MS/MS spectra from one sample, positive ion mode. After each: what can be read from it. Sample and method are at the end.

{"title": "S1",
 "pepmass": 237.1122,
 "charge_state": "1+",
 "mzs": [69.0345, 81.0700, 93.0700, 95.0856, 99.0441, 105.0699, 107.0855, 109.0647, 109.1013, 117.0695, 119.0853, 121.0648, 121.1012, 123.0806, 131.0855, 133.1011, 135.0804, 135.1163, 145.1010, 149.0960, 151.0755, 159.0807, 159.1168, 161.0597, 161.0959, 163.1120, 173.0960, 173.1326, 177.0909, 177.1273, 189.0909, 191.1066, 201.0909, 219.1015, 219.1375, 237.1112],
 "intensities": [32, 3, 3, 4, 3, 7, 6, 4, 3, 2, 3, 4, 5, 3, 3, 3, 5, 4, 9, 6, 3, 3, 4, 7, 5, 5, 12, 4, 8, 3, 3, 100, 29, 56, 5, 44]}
The ion is C13H17O4+. (p = 1.00). Observed at 213 s.
Annotated peaks: 105.0699 C8H9+ | 107.0855 C8H11+ | 135.0804 C9H11O+ | 149.0960 C10H13O+ (C3H4O3 lost) | 161.0597 C10H9O2+ (C3H8O2 lost) | 161.0959 C11H13O+ (C2H4O3 lost) | 163.1120 C11H15O+ (C2H2O3 lost) | 173.0960 C12H13O+ (CH2O2 + H2O lost) | 177.0909 C11H13O2+ (C2H4O2 lost) | 191.1066 C12H15O2+ (CH2O2 lost) | 201.0909 C13H13O2+ (2 H2O lost) | 219.1015 C13H15O3+ (H2O lost) | 237.1112 precursor

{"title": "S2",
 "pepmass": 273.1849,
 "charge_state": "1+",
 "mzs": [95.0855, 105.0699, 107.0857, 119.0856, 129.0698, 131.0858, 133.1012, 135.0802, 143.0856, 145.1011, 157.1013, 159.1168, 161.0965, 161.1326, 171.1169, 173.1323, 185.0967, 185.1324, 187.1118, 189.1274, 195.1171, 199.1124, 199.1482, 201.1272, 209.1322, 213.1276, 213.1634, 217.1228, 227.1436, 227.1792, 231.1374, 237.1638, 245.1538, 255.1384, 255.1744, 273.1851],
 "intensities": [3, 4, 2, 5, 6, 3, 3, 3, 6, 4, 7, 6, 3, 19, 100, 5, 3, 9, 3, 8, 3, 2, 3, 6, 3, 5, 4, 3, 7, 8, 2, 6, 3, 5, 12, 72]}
The ion is C18H25O2+. (p = 0.99). Observed at 216 s.
Annotated peaks: 119.0856 C9H11+ | 129.0698 C10H9+ | 143.0856 C11H11+ | 157.1013 C12H13+ | 171.1169 C13H15+ | 185.1324 C14H17+ (C4H8O2 lost) | 189.1274 C13H17O+ (C5H8O lost) | 201.1272 C14H17O+ (C4H8O lost) | 213.1276 C15H17O+ (C3H8O lost) | 227.1436 C16H19O+ (C2H6O lost) | 227.1792 C17H23+ (CH2O2 lost) | 237.1638 C18H21+ (2 H2O lost) | 255.1744 C18H23O+ (H2O lost) | 273.1851 precursor

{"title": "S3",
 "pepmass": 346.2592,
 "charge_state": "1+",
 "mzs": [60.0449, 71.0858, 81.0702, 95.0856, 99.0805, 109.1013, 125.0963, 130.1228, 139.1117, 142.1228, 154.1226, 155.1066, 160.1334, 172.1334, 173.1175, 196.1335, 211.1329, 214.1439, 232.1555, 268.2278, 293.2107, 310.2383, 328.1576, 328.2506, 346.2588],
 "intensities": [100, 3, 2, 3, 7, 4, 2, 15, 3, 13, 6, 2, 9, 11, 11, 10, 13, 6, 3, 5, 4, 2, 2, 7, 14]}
The ion is C18H36NO5+. This ion alone may not settle the call. (p = 0.92). Observed at 220 s.
Annotated peaks: 60.0449 C2H6NO+ | 99.0805 C6H11O+ | 109.1013 C8H13+ | 130.1228 C7H16NO+ | 142.1228 C8H16NO+ | 154.1226 C9H16NO+ | 160.1334 C8H18NO2+ | 172.1334 C9H18NO2+ | 214.1439 C11H20NO3+ | 268.2278 C16H30NO2+ (C2H6O3 lost) | 293.2107 C18H29O3+ (2 H2O + NH3 lost) | 346.2588 precursor

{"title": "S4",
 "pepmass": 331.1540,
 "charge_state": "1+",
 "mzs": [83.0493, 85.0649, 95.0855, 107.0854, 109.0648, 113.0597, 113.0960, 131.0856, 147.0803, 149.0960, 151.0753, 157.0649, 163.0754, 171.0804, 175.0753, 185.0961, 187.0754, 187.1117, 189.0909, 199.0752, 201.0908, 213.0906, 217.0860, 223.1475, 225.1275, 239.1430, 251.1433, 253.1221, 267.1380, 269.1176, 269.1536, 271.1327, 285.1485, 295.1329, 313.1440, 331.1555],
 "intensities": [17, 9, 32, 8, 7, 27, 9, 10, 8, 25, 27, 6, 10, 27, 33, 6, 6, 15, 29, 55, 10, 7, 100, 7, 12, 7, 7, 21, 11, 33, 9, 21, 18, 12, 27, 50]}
The ion is C19H23O5+. (p = 1.00). Observed at 211 s.
Annotated peaks: 83.0493 C5H7O+ | 85.0649 C5H9O+ | 95.0855 C7H11+ | 107.0854 C8H11+ | 109.0648 C7H9O+ | 113.0597 C6H9O2+ | 113.0960 C7H13O+ | 131.0856 C10H11+ | 147.0803 C10H11O+ | 149.0960 C10H13O+ | 151.0753 C9H11O2+ | 157.0649 C11H9O+ | 163.0754 C10H11O2+ | 171.0804 C12H11O+ | 175.0753 C11H11O2+ | 185.0961 C13H13O+ | 187.0754 C12H11O2+ | 187.1117 C13H15O+ | 189.0909 C12H13O2+ | 199.0752 C13H11O2+ | 201.0908 C13H13O2+ | 213.0906 C14H13O2+ | 217.0860 C13H13O3+ | 223.1475 C17H19+ | 225.1275 C16H17O+ | 239.1430 C17H19O+ (C2H4O4 lost) | 251.1433 C18H19O+ (CH4O4 lost) | 253.1221 C17H17O2+ (C2H6O3 lost) | 267.1380 C18H19O2+ (CH2O2 + H2O lost) | 269.1176 C17H17O3+ (C2H6O2 lost) | 269.1536 C18H21O2+ (CH2O3 lost) | 271.1327 C17H19O3+ (C2H4O2 lost) | 285.1485 C18H21O3+ (CH2O2 lost) | 295.1329 C19H19O3+ (2 H2O lost) | 313.1440 C19H21O4+ (H2O lost) | 331.1555 precursor

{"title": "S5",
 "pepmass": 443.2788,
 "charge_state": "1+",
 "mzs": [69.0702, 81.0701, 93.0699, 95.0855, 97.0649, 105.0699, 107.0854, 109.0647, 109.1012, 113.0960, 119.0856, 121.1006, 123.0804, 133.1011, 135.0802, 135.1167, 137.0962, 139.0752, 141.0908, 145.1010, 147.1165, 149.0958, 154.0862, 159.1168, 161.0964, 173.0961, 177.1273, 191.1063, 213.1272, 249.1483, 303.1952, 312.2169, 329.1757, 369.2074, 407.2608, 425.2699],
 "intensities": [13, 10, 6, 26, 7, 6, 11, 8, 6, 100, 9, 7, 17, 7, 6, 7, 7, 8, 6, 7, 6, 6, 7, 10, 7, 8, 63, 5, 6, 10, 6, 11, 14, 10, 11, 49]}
The ion is C27H39O5+. (p = 0.97). Observed at 214 s.
Annotated peaks: 69.0702 C5H9+ | 81.0701 C6H9+ | 93.0699 C7H9+ | 95.0855 C7H11+ | 97.0649 C6H9O+ | 105.0699 C8H9+ | 107.0854 C8H11+ | 109.0647 C7H9O+ | 109.1012 C8H13+ | 113.0960 C7H13O+ | 119.0856 C9H11+ | 123.0804 C8H11O+ | 135.0802 C9H11O+ | 137.0962 C9H13O+ | 139.0752 C8H11O2+ | 141.0908 C8H13O2+ | 149.0958 C10H13O+ | 161.0964 C11H13O+ | 173.0961 C12H13O+ | 177.1273 C12H17O+ | 191.1063 C12H15O2+ | 213.1272 C15H17O+ | 249.1483 C15H21O3+ | 303.1952 C19H27O3+ | 329.1757 C20H25O4+ | 425.2699 C27H37O4+ (H2O lost)

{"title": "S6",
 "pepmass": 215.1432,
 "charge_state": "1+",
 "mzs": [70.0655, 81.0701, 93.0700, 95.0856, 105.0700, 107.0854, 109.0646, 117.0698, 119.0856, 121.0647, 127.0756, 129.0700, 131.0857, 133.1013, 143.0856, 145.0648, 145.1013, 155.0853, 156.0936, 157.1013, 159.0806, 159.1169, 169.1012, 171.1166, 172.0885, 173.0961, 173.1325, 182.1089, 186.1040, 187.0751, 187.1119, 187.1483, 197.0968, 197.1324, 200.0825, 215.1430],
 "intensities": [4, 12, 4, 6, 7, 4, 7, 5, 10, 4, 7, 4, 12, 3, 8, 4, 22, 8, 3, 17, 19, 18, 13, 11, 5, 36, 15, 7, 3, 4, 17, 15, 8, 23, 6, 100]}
Formula only (level 4): ion C15H19O+; adduct uncertain. Observed at 223 s.
Annotated peaks: 81.0701 C6H9+ | 93.0700 C7H9+ | 95.0856 C7H11+ | 105.0700 C8H9+ | 107.0854 C8H11+ | 109.0646 C7H9O+ | 117.0698 C9H9+ (C6H10O lost) | 119.0856 C9H11+ (C6H8O lost) | 121.0647 C8H9O+ (C7H10 lost) | 129.0700 C10H9+ (C5H10O lost) | 131.0857 C10H11+ (C5H8O lost) | 143.0856 C11H11+ (C4H8O lost) | 145.0648 C10H9O+ (C5H10 lost) | 155.0853 C12H11+ (C3H8O lost) | 157.1013 C12H13+ (C3H6O lost) | 159.0806 C11H11O+ (C4H8 lost) | 169.1012 C13H13+ (C2H6O lost) | 171.1166 C13H15+ (C2H4O lost) | 172.0885 C12H12O+• | 173.0961 C12H13O+ (C3H6 lost) | 182.1089 C14H14+• | 187.1119 C13H15O+ (C2H4 lost) | 187.1483 C14H19+ (CO lost) | 197.1324 C15H17+ (H2O lost) | 215.1430 precursor

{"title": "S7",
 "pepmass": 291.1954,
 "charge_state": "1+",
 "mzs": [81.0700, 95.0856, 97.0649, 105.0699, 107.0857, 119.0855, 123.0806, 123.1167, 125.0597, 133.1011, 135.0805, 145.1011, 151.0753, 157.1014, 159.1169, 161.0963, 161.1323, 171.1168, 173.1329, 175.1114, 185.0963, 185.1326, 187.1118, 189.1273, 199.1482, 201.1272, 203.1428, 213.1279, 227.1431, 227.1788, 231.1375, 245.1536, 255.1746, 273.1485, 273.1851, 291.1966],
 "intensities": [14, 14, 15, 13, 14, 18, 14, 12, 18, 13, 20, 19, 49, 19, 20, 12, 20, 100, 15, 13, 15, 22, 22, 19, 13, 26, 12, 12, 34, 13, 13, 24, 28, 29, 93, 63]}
The ion is C18H27O3+. (p = 0.99). Observed at 216 s.
Annotated peaks: 81.0700 C6H9+ | 95.0856 C7H11+ | 97.0649 C6H9O+ | 105.0699 C8H9+ | 107.0857 C8H11+ | 119.0855 C9H11+ | 123.0806 C8H11O+ | 125.0597 C7H9O2+ | 135.0805 C9H11O+ | 151.0753 C9H11O2+ | 157.1014 C12H13+ | 161.0963 C11H13O+ | 171.1168 C13H15+ | 175.1114 C12H15O+ | 185.1326 C14H17+ | 187.1118 C13H15O+ | 189.1273 C13H17O+ | 199.1482 C15H19+ (C3H8O3 lost) | 201.1272 C14H17O+ (C4H10O2 lost) | 203.1428 C14H19O+ (C4H8O2 lost) | 213.1279 C15H17O+ (C3H10O2 lost) | 227.1431 C16H19O+ (C2H8O2 lost) | 227.1788 C17H23+ (CH2O2 + H2O lost) | 231.1375 C15H19O2+ (C3H8O lost) | 245.1536 C16H21O2+ (C2H6O lost) | 255.1746 C18H23O+ (2 H2O lost) | 273.1851 C18H25O2+ (H2O lost) | 291.1966 precursor

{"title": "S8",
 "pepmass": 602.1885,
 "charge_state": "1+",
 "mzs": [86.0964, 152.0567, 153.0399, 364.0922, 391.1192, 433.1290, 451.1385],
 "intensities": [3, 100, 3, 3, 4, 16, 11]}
Unassigned. Observed at 211 s.

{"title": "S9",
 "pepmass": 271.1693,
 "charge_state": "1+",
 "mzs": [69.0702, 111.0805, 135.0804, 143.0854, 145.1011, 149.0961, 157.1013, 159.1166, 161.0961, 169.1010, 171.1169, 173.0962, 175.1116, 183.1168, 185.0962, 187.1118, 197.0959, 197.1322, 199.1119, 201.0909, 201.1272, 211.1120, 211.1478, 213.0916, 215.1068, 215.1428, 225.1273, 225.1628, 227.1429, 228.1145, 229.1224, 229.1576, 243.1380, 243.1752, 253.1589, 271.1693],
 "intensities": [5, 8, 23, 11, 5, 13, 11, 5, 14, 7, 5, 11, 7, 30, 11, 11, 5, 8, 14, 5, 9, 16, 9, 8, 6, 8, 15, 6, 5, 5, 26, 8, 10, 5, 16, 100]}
The ion is C18H23O2+. (p = 0.99). Observed at 220 s.
Annotated peaks: 69.0702 C5H9+ | 111.0805 C7H11O+ | 135.0804 C9H11O+ | 143.0854 C11H11+ | 149.0961 C10H13O+ | 157.1013 C12H13+ | 161.0961 C11H13O+ | 169.1010 C13H13+ | 171.1169 C13H15+ | 173.0962 C12H13O+ (C6H10O lost) | 175.1116 C12H15O+ (C6H8O lost) | 183.1168 C14H15+ (C4H8O2 lost) | 185.0962 C13H13O+ (C5H10O lost) | 187.1118 C13H15O+ (C5H8O lost) | 197.0959 C14H13O+ (C4H10O lost) | 197.1322 C15H17+ (C3H6O2 lost) | 199.1119 C14H15O+ (C4H8O lost) | 201.0909 C13H13O2+ (C5H10 lost) | 201.1272 C14H17O+ (C4H6O lost) | 211.1120 C15H15O+ (C3H8O lost) | 211.1478 C16H19+ (C2H4O2 lost) | 213.0916 C14H13O2+ (C4H10 lost) | 215.1068 C14H15O2+ (C4H8 lost) | 215.1428 C15H19O+ (C3H4O lost) | 225.1273 C16H17O+ (C2H6O lost) | 225.1628 C17H21+ (CH2O2 lost) | 227.1429 C16H19O+ (C2H4O lost) | 228.1145 C15H16O2+• | 229.1224 C15H17O2+ (C3H6 lost) | 243.1380 C16H19O2+ (C2H4 lost) | 243.1752 C17H23O+ (CO lost) | 253.1589 C18H21O+ (H2O lost) | 271.1693 precursor

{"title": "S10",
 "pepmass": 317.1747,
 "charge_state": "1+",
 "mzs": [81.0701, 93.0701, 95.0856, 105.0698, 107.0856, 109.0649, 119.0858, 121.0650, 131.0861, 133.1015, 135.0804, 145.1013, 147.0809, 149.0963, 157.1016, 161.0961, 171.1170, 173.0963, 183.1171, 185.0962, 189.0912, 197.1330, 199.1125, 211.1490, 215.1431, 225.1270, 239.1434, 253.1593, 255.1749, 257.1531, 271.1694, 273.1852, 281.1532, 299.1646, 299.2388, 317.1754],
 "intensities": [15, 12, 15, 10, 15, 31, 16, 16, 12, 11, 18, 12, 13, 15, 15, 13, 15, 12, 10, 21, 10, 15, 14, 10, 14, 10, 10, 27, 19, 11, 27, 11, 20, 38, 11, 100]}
The ion is C19H25O4+. (p = 1.00). Observed at 219 s.
Annotated peaks: 81.0701 C6H9+ | 93.0701 C7H9+ | 95.0856 C7H11+ | 105.0698 C8H9+ | 107.0856 C8H11+ | 109.0649 C7H9O+ | 119.0858 C9H11+ | 121.0650 C8H9O+ | 131.0861 C10H11+ | 135.0804 C9H11O+ | 147.0809 C10H11O+ | 149.0963 C10H13O+ | 157.1016 C12H13+ | 161.0961 C11H13O+ | 171.1170 C13H15+ | 173.0963 C12H13O+ | 183.1171 C14H15+ | 185.0962 C13H13O+ | 189.0912 C12H13O2+ | 197.1330 C15H17+ | 199.1125 C14H15O+ | 211.1490 C16H19+ | 215.1431 C15H19O+ | 225.1270 C16H17O+ (C3H8O3 lost) | 239.1434 C17H19O+ (C2H6O3 lost) | 253.1593 C18H21O+ (CH2O2 + H2O lost) | 255.1749 C18H23O+ (CH2O3 lost) | 257.1531 C17H21O2+ (C2H4O2 lost) | 271.1694 C18H23O2+ (CH2O2 lost) | 273.1852 C18H25O2+ (CO2 lost) | 281.1532 C19H21O2+ (2 H2O lost) | 299.1646 C19H23O3+ (H2O lost) | 317.1754 precursor

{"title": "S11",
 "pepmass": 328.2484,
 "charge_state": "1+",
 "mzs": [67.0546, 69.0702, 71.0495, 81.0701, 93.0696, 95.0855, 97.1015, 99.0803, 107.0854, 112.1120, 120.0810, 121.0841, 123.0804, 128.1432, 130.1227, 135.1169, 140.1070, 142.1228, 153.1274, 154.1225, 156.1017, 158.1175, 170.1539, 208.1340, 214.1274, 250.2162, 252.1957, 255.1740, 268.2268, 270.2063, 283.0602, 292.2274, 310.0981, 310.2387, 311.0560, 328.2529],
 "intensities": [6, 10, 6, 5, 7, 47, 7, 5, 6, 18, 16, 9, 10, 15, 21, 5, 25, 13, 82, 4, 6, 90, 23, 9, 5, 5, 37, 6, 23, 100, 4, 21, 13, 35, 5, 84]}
Unknown. Observed at 212 s.

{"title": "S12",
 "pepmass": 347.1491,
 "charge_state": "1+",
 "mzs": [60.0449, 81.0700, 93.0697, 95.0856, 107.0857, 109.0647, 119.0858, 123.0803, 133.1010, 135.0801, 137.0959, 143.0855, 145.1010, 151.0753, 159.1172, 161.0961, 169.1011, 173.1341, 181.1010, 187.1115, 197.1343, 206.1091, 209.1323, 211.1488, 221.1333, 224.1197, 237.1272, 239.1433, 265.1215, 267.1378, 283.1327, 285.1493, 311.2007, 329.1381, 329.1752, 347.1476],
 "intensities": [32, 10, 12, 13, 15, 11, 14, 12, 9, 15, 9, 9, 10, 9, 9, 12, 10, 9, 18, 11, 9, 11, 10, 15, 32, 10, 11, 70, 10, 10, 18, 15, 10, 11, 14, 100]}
Likely formula C19H22O6 ([M+H]+, ion C19H23O6+). (p = 0.92). Observed at 218 s.
Annotated peaks: 81.0700 C6H9+ | 93.0697 C7H9+ | 95.0856 C7H11+ | 107.0857 C8H11+ | 109.0647 C7H9O+ | 119.0858 C9H11+ | 123.0803 C8H11O+ | 135.0801 C9H11O+ | 137.0959 C9H13O+ | 143.0855 C11H11+ | 151.0753 C9H11O2+ | 161.0961 C11H13O+ | 169.1011 C13H13+ | 181.1010 C14H13+ | 187.1115 C13H15O+ | 206.1091 C16H14+• | 209.1323 C16H17+ | 211.1488 C16H19+ | 221.1333 C17H17+ | 224.1197 C16H16O+• | 237.1272 C17H17O+ | 239.1433 C17H19O+ | 265.1215 C18H17O2+ (CH6O4 lost) | 267.1378 C18H19O2+ (CH4O4 lost) | 283.1327 C18H19O3+ (CH2O2 + H2O lost) | 285.1493 C18H21O3+ (CH2O3 lost) | 329.1381 C19H21O5+ (H2O lost) | 347.1476 precursor
Possible structures for C19H22O6 [M+H]+ (probability): C=C1CC23CC1(O)CCC2C12C=CC(O)C(C)(C(=O)O1)C2C3OC=O 0.24 | C=C1CC23CC1(O)CCC2C1=CC2OC(=O)C(C)(C2O)C1C3C(=O)O 0.09 | Gibberellin A94, C=C1CC23CC1CCC2C12OC(=O)C(C)(C4OC4C1O)C2C3C(=O)O 0.07 | Antheridiogen-An, C=C1C2C=C3C(C(=O)O)C4C5(C)C(=O)OC4(CCC5O)C3(CC2)C1O 0.06 | C=C1CC23CC1(O)CCC2C12CCC(=O)C(C)(C(=O)O1)C2C3C(=O)O 0.05 | something else 0.49

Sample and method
Source given for the study: environmental samples
Mass spectrometer: Q Exactive
Study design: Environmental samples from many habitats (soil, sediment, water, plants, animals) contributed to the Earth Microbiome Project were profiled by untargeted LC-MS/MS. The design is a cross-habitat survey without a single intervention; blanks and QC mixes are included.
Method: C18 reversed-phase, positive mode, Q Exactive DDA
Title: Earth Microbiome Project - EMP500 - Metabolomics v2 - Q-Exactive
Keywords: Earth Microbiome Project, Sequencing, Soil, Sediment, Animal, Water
